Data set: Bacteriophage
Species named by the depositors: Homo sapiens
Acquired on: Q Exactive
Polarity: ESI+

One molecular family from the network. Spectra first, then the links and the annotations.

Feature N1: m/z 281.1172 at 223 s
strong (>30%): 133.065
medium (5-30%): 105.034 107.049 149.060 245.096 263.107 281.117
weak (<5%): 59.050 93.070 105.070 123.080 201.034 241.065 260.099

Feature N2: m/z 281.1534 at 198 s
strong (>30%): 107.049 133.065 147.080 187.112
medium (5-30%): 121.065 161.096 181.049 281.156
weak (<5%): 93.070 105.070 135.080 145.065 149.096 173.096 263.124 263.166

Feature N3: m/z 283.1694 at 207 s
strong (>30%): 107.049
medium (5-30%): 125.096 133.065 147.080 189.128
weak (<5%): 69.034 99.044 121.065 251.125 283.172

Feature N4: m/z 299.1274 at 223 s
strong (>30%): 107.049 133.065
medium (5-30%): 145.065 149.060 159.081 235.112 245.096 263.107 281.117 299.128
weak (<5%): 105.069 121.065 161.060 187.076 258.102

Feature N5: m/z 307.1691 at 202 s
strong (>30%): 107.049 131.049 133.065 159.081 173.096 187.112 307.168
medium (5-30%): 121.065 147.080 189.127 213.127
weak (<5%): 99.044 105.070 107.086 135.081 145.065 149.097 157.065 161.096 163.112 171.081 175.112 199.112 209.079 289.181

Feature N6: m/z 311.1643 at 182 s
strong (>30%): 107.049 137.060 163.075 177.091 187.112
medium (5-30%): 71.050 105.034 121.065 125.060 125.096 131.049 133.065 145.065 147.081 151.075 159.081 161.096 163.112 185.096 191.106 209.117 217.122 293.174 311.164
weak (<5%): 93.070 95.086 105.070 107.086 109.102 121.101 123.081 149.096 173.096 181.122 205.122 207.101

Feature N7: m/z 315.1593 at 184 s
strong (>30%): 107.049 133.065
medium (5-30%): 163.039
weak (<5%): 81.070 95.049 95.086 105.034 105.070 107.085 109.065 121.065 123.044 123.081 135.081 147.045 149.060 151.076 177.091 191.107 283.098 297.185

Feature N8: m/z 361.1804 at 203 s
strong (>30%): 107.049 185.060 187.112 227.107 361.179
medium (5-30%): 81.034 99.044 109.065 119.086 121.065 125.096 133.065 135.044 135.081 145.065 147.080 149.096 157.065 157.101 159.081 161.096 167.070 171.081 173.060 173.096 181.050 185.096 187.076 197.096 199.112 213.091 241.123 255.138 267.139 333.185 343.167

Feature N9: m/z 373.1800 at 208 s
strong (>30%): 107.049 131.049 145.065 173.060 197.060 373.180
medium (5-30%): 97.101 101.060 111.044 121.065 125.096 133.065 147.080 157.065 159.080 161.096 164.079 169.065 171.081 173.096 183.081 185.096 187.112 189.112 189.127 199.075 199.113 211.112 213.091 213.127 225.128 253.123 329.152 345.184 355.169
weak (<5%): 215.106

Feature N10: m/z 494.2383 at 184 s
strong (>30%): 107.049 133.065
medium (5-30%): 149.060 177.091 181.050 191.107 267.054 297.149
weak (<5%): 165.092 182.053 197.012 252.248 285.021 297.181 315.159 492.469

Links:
N10 = N7 +C6H13NO5 (179.079)
N7 = N2 +H2O2 (34.006)
N7 = N4 +CH4 (16.032)
N5 = N2 +C2H2 (26.016)
N3 = N2 +H2 (2.016)
N6 = N2 +CH2O (30.011)
N4 = N1 +H2O (18.010)
N8 = N5 +C3H2O (54.011)
N9 = N8 +C (12.000)

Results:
N7: Formula C19H22O4, ion [M+H]+. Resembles Platyphyllonol (O=C(CCc1ccc(O)cc1)CC(O)CCc1ccc(O)cc1) but not peak for peak; possibly an isomer. (Diarylheptanoids)
N10: Putatively 1,7-bis(4-hydroxyphenyl)-5-[(2R,3R,4S,5S,6R)-3,4,5-trihydroxy-6-(hydroxymethyl)oxan-2-yl]oxyheptan-3-one (C25H32O9, [M+NH4]+): O=C(CCc1ccc(O)cc1)CC(CCc1ccc(O)cc1)OC1OC(CO)C(O)C(O)C1O A positional isomer or stereoisomer could give the same spectrum. (Phenylpropanoids and polyketides > Diarylheptanoids)
N2: The ion is C19H21O2+. Confidence 0.98.
N4: Putatively Enterolactone (C18H18O4, [M+H]+): C1(Cc2cccc(O)c2)C(=O)OCC1Cc1cccc(O)c1
N5: The ion is C21H23O2+. Confidence 0.98.
N3: The ion is C19H23O2+. Confidence 1.00.
N6: The ion is C20H23O3+. Confidence 1.00.
N1: The ion is C18H17O3+. Likely class: Furanoid lignans. Confidence 0.98.
N8: Level 4: C24H25O3+.
N9: Precursor ion composition C25H25O3+; no structure assigned.
